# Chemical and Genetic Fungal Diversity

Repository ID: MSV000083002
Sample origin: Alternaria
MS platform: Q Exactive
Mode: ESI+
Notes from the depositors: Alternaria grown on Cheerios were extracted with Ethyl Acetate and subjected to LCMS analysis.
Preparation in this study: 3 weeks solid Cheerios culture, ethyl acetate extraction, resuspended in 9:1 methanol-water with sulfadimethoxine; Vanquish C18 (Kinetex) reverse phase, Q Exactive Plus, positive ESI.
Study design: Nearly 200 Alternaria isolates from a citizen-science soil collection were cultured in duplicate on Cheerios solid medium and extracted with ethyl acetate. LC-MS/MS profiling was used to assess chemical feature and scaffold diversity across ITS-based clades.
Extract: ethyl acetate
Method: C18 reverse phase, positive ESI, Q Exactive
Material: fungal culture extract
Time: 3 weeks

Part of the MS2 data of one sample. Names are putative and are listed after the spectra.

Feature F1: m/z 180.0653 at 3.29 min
56.9649 9
57.0700 2
93.0696 3
95.0489 4 C6H7O+
97.9910 4
107.0852 2
116.0016 4
120.0440 100 C7H6NO+
121.0474 4
121.0644 5 C8H9O+
121.1007 3
133.0645 4
135.0801 4
138.0546 14 C7H8NO2+
139.0385 3
149.0593 2
151.0726 4
152.1064 3
161.0591 5
162.0538 9 C9H8NO2+
163.0745 6
180.0636 3 C9H10NO3+ (precursor)
Feature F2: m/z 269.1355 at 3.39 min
136.0616 3
163.0722 91 C8H12NaO2+
164.0767 3
177.0878 100 C9H14NaO2+
178.0918 4
207.0984 18 C10H16NaO3+
209.1161 3
222.1111 3
223.1439 5
224.1268 6
233.0807 3
241.1542 2
247.0915 4
251.1277 2
269.1373 25 C12H22NaO5+ (precursor)
Feature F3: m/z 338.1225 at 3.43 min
99.0438 4
119.0852 4
133.1009 4
161.0956 5 C11H13O+
163.1114 3
175.1113 3
177.1270 3
179.1060 6 C11H15O2+
215.0697 4
217.0852 47 C13H13O3+
218.0887 4
233.0801 9 C13H13O4+
235.0958 4
243.0643 20 C14H11O4+
255.1372 3
261.0750 100 C14H13O5+
262.0782 9
283.1317 3
301.1426 5
303.0854 46 C16H15O6+
304.0886 5
319.1529 5
Feature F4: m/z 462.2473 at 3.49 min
62.0600 4
102.0910 17
184.0962 5 C9H14NO3+
184.1691 3
202.1794 100 C11H24NO2+
203.1829 7
217.0850 4 C13H13O3+
261.0749 11 C14H13O5+
362.1584 3
462.2469 19 C25H36NO7+ (precursor)
Feature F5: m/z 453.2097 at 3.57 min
151.0723 2 C7H12NaO2+
163.0722 2 C8H12NaO2+
165.0880 5 C8H14NaO2+
177.0878 2 C9H14NaO2+
195.0984 7 C9H16NaO3+
207.0981 2 C10H16NaO3+
211.0841 2
227.1245 2 C10H20NaO4+
257.0799 3
299.0698 2
314.0381 1
340.0723 1
342.0339 2
379.1359 2 C17H24NaO8+
386.0775 3
396.1519 2
399.1751 1
417.1876 11
418.1926 2
435.1975 25 C21H32NaO8+
436.2017 4
453.2083 100 C21H34NaO9+ (precursor)
Feature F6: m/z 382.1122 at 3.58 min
69.0698 9 C5H9+
123.0437 12 C7H7O2+
139.0499 11
145.1008 10 C11H13+
187.1476 9 C14H19+
207.1132 7
217.0853 7 C13H13O3+
219.0647 47 C12H11O4+
235.1075 26
243.0646 19 C14H11O4+
245.0439 9 C13H9O5+
259.0592 7 C14H11O5+
259.1322 8
261.0751 100 C14H13O5+
262.0785 7
263.0543 36 C13H11O6+
269.0435 17 C15H9O5+
275.0360 25
291.0530 8
305.0647 53 C15H13O7+
327.1943 15
345.2052 10
Feature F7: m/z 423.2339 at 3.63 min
72.0806 4
86.0962 1
89.0594 1 C4H9O2+
103.0611 1
133.0856 1
151.0727 1
230.1387 2
261.1815 5 C15H26NaO2+
263.1609 3 C14H24NaO3+
297.0226 2
299.0689 4
300.0742 1
313.0861 1
316.0727 2
341.0129 1
361.0522 1
387.2129 21
388.2164 3
404.2113 2
405.2245 27 C21H34NaO6+
406.2280 4
423.2346 100 C21H36NaO7+ (precursor)
Feature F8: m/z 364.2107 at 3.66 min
79.0540 3
95.0488 9 C6H7O+
107.0852 7 C8H11+
133.1007 5 C10H13+
153.0177 14 C7H5O4+
155.0334 10 C7H7O4+
161.0954 3
163.0723 4
179.1061 6 C11H15O2+
205.0854 5 C12H13O3+
207.0647 10 C11H11O4+
207.1000 6 C12H15O3+
219.0643 4
223.0948 5
261.0748 6
263.0545 2
279.0594 3
301.1423 22 C18H21O4+
302.1461 3
305.0639 3
319.1528 100 C18H23O5+
320.1559 13
Feature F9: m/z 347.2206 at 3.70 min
71.0490 41 C4H7O+
81.0697 52 C6H9+
95.0488 38 C6H7O+
95.0853 32 C7H11+
107.0852 41 C8H11+
109.1009 78 C8H13+
119.0852 49 C9H11+
121.1008 35 C9H13+
123.0436 48 C7H7O2+
133.1008 51 C10H13+
141.0542 40 C7H9O3+
145.1008 44 C11H13+
147.1163 30 C11H15+
182.0440 92
187.1478 52 C14H19+
189.1633 41 C14H21+
221.1162 40 C13H17O3+
249.1472 37 C15H21O3+
311.1992 50 C21H27O2+
329.2099 100 C21H29O3+
330.1694 87
347.2212 76 C21H31O4+ (precursor)
Feature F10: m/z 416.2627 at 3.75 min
58.0653 24
72.0806 35
99.0438 28 C5H7O2+
111.0439 41 C6H7O2+
119.0851 29 C9H11+
145.1008 45 C11H13+
159.1164 62 C12H15+
187.1476 68 C14H19+
201.1632 71 C15H21+
205.1582 31 C14H21O+
219.1737 25 C15H23O+
225.1592 48
226.1624 24
229.1577 34
245.1503 33
247.1681 80
253.1542 46
260.1488 25 C12H22NO5+
309.1840 24
327.1949 46 C21H27O3+
345.2048 100 C21H29O4+
363.2155 47 C21H31O5+
Feature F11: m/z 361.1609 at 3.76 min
145.1004 1
163.0360 18 C7H8NaO3+
164.0390 1
187.1475 1
203.1037 27 C11H16NaO2+
204.1070 2
297.1450 1
315.1555 2 C17H24NaO4+
325.1788 1
343.1505 11 C18H24NaO5+
343.1885 1
344.1537 2
361.1609 100 C18H26NaO6+ (precursor)
Feature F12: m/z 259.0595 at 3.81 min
97.1010 1
107.0852 1
125.0959 1
145.1009 1
171.0437 1 C11H7O2+
175.0750 1 C11H11O2+
185.0593 4 C12H9O2+
199.0381 1 C12H7O3+
203.0698 4 C12H11O3+
213.0541 4 C13H9O3+
213.0907 1
215.1271 4
217.0495 1 C12H9O4+
227.0334 1 C13H7O4+
231.0646 11 C13H11O4+
232.0687 1
241.0489 11 C14H9O4+
241.0836 1
242.0522 1
244.0358 1
245.0436 1 C13H9O5+
259.0594 100 C14H11O5+ (precursor)

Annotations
F1 (180.0653): C9H10NO3+; most likely C9H9NO3 as [M+H]+. No structure assigned.
Candidates for C9H9NO3 [M+H]+, with the chance of each: N-Acetylanthranilic acid, CC(=O)Nc1ccccc1C(=O)O: 0.52 | 1-(3-hydroxy-3H-2,1-benzoxazol-1-yl)ethanone, CC(=O)N1OC(O)c2ccccc21: 0.07 | something else: 0.41
F2 (269.1355): The ion is C12H22NaO5+. Another ion of the same compound would help confirm this. Estimated probability 0.90.
F3 (338.1225): C16H20NO7+; most likely C16H16O7 as [M+NH4]+. No structure assigned.
F4 (462.2473): Precursor ion composition C25H36NO7+; no structure assigned.
F5 (453.2097): C21H34NaO9+; most likely C21H34O9 as [M+Na]+. No structure assigned.
F6 (382.1122): C17H20NO9+; most likely C17H16O9 as [M+NH4]+. No structure assigned. Estimated probability 0.92.
F7 (423.2339): C21H36NaO7+; most likely C21H36O7 as [M+Na]+. No structure assigned. Estimated probability 0.92.
F8 (364.2107): The ion is C20H30NO5+.
F9 (347.2206): The ion is C21H31O4+. Estimated probability 1.00.
F10 (416.2627): The ion is C21H38NO7+. Estimated probability 0.93.
F11 (361.1609): C18H26NaO6+; most likely C18H26O6 as [M+Na]+. No structure assigned. Estimated probability 0.95.
F12 (259.0595): The ion is C14H11O5+.
